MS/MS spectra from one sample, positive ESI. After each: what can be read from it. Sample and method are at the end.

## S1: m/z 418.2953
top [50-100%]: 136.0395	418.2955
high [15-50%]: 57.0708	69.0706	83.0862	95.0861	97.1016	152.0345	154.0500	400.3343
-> The ion is C25H40NO4+. Class: Benzene and substituted derivatives. It comes off at 6.7 min.
Peak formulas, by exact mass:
  418.2955: C25H40NO4+ (precursor)
  154.0500: C7H8NO3+
  152.0345: C7H6NO3+
  136.0395: C7H6NO2+
  97.1016: C7H13+
  95.0861: C7H11+
  83.0862: C6H11+
  69.0706: C5H9+
  57.0708: C4H9+

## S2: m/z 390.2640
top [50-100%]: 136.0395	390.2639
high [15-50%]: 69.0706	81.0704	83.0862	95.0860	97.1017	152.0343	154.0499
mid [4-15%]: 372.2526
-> The ion is C23H36NO4+. Class: Benzene and substituted derivatives. It comes off at 6.2 min.
Peak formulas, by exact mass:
  390.2639: C23H36NO4+ (precursor)
  154.0499: C7H8NO3+
  152.0343: C7H6NO3+
  136.0395: C7H6NO2+
  97.1017: C7H13+
  95.0860: C7H11+
  83.0862: C6H11+
  81.0704: C6H9+
  69.0706: C5H9+

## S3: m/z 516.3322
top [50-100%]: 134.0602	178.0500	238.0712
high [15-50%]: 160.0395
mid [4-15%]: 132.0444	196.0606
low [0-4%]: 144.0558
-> Formula only (level 4): ion C30H46NO6+; adduct uncertain. It comes off at 6.6 min.
Peak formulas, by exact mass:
  238.0712: C11H12NO5+
  196.0606: C9H10NO4+
  178.0500: C9H8NO3+
  160.0395: C9H6NO2+
  134.0602: C8H8NO+
  132.0444: C8H6NO+

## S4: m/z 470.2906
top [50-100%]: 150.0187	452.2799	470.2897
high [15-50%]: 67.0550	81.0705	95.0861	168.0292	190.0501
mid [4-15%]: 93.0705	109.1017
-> Ion formula probably C28H40NO5+. It comes off at 7.0 min.
Peak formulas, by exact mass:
  470.2897: C28H40NO5+ (precursor)
  452.2799: C28H38NO4+ loss of H2O
  190.0501: C10H8NO3+
  168.0292: C7H6NO4+
  150.0187: C7H4NO3+
  109.1017: C8H13+
  95.0861: C7H11+
  93.0705: C7H9+
  81.0705: C6H9+
  67.0550: C5H7+

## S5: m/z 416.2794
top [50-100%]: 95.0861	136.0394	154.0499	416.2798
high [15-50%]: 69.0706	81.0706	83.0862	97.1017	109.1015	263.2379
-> C25H38NO4+; most likely C25H37NO4 as [M+H]+. No structure assigned. Class: Benzene and substituted derivatives. It comes off at 6.4 min.
Peak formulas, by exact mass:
  416.2798: C25H38NO4+ (precursor)
  263.2379: C18H31O+ loss of C7H7NO3
  154.0499: C7H8NO3+
  136.0394: C7H6NO2+
  109.1015: C8H13+
  97.1017: C7H13+
  95.0861: C7H11+
  83.0862: C6H11+
  81.0706: C6H9+
  69.0706: C5H9+

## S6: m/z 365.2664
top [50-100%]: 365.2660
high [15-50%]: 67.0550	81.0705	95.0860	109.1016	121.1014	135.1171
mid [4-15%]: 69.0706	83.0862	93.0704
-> C20H38NaO4+; most likely C20H38O4 as [M+Na]+. No structure assigned. Class: Fatty Acyls. It comes off at 6.5 min.
Peak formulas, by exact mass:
  365.2660: C20H38NaO4+ (precursor)
  135.1171: C10H15+
  121.1014: C9H13+
  109.1016: C8H13+
  95.0860: C7H11+
  93.0704: C7H9+
  83.0862: C6H11+
  81.0705: C6H9+
  69.0706: C5H9+
  67.0550: C5H7+
Structure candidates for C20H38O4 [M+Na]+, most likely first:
  12-acetyloxyoctadecanoic acid, CCCCCCC(CCCCCCCCCCC(=O)O)OC(C)=O 0.14
  9-acetyloxyoctadecanoic acid, CCCCCCCCCC(CCCCCCCC(=O)O)OC(C)=O 0.08
  8-acetyloxyoctadecanoic acid, CCCCCCCCCCC(CCCCCCC(=O)O)OC(C)=O 0.05
  10-acetyloxyoctadecanoic acid, CCCCCCCCC(CCCCCCCCC(=O)O)OC(C)=O 0.05
  other 0.68

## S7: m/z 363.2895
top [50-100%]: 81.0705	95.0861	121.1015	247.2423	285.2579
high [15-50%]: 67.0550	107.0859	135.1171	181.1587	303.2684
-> The ion is C23H39O3+. It comes off at 6.5 min.
Peak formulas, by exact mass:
  303.2684: C21H35O+ loss of C2H4O2
  285.2579: C21H33+ loss of C2H6O3
  247.2423: C18H31+ loss of C5H8O3
  181.1587: C12H21O+ loss of C11H18O2
  135.1171: C10H15+
  121.1015: C9H13+
  107.0859: C8H11+
  95.0861: C7H11+
  81.0705: C6H9+
  67.0550: C5H7+

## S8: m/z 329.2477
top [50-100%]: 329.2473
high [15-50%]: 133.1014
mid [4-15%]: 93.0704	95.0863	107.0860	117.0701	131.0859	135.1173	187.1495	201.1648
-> C22H32O2, [M+H]+: FA 22:6 or an isomer (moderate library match). Class: fatty acid. It comes off at 6.3 min.
Peak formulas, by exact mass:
  329.2473: C22H33O2+ (precursor)
  201.1648: C15H21+ loss of C7H12O2
  187.1495: C14H19+ loss of C8H14O2
  135.1173: C10H15+ loss of C12H18O2
  133.1014: C10H13+ loss of C12H20O2
  131.0859: C10H11+ loss of C12H22O2
  117.0701: C9H9+
  107.0860: C8H11+
  95.0863: C7H11+
  93.0704: C7H9+

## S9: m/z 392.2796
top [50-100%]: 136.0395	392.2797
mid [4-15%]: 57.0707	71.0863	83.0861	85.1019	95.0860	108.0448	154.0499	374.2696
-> The ion is C23H38NO4+. Class: Benzene and substituted derivatives. It comes off at 6.6 min.
Peak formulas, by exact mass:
  392.2797: C23H38NO4+ (precursor)
  374.2696: C23H36NO3+ loss of H2O
  154.0499: C7H8NO3+
  136.0395: C7H6NO2+
  108.0448: C6H6NO+
  95.0860: C7H11+
  85.1019: C6H13+
  83.0861: C6H11+
  71.0863: C5H11+
  57.0707: C4H9+

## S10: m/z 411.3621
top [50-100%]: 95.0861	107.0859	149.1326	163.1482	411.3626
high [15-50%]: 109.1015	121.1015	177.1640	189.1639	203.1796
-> Level 3: related to the [M+H-H2O]+ ion of Katonic acid methyl ester, COC(=O)C1(C)CCC2(C)CCC3(C)C(=CCC4C5(C)CCC(O)C(C)(C)C5CCC43C)C2C1, with -C2H2O (-42.0106 Da). That gives C29H47O+. The formula is firmer than the structure. It comes off at 6.3 min.
Peak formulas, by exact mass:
  411.3626: C29H47O+ (precursor)
  203.1796: C15H23+
  189.1639: C14H21+
  177.1640: C13H21+
  163.1482: C12H19+
  149.1326: C11H17+
  121.1015: C9H13+
  109.1015: C8H13+
  107.0859: C8H11+
  95.0861: C7H11+

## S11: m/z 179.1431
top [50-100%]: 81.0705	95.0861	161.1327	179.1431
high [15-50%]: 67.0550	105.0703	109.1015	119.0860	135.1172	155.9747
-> The ion is C12H19O+. It comes off at 6.5 min.
Peak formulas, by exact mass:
  179.1431: C12H19O+ (precursor)
  161.1327: C12H17+ loss of H2O
  135.1172: C10H15+ loss of C2H4O
  119.0860: C9H11+ loss of C3H8O
  109.1015: C8H13+ loss of C4H6O
  105.0703: C8H9+ loss of C4H10O
  95.0861: C7H11+ loss of C5H8O
  81.0705: C6H9+ loss of C6H10O
  67.0550: C5H7+ loss of C7H12O

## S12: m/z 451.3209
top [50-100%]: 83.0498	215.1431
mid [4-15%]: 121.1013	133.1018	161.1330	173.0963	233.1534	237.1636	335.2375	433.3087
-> The ion is C30H43O3+. It comes off at 6.5 min.
Peak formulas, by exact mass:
  335.2375: C24H31O+ loss of C6H12O2
  237.1636: C18H21+
  233.1534: C15H21O2+
  215.1431: C15H19O+
  173.0963: C12H13O+
  161.1330: C12H17+
  133.1018: C10H13+
  121.1013: C9H13+
  83.0498: C5H7O+

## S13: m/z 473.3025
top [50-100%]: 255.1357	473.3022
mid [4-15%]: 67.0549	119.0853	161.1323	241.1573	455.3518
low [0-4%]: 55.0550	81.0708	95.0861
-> The ion is C30H42NaO3+. Another ion of the same compound would help confirm this. It comes off at 6.4 min.
Peak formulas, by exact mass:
  473.3022: C30H42NaO3+ (precursor)
  255.1357: C15H20NaO2+
  241.1573: C15H22NaO+
  161.1323: C12H17+
  119.0853: C9H11+
  67.0549: C5H7+

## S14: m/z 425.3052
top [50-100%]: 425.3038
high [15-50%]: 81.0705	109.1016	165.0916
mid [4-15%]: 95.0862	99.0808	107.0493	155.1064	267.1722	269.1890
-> The ion is C28H41O3+. Class: Steroids and steroid derivatives. It comes off at 6.4 min.
Peak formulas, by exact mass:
  425.3038: C28H41O3+ (precursor)
  165.0916: C10H13O2+
  155.1064: C9H15O2+
  109.1016: C8H13+
  107.0493: C7H7O+
  99.0808: C6H11O+
  95.0862: C7H11+
  81.0705: C6H9+
Structure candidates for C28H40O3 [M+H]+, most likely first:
  CC1=C(C)C(=O)OC(C(C)C2CCC3C4CCC5CC=CC(=O)C5(C)C4CCC23C)C1 0.09
  CC1CC(C(C)C2CCC3C4CCC5=CC(=O)C=CC5(C)C4CCC23C)OC(=O)C1C 0.08
  CC(C=CC(C)C1CCC2C3CCC4=CC(=O)C=CC4(C)C3CCC12C)C(C)C(=O)O 0.05
  other 0.78

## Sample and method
Organism or sample type: Homo sapiens
MS platform: Q Exactive
Clinical group: rheumatoid arthritis
Method: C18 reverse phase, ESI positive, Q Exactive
Time: visit T2
Material: feces
Treatment: anti-inflammatory diet
Extract: methanol-water (1:1)
Study: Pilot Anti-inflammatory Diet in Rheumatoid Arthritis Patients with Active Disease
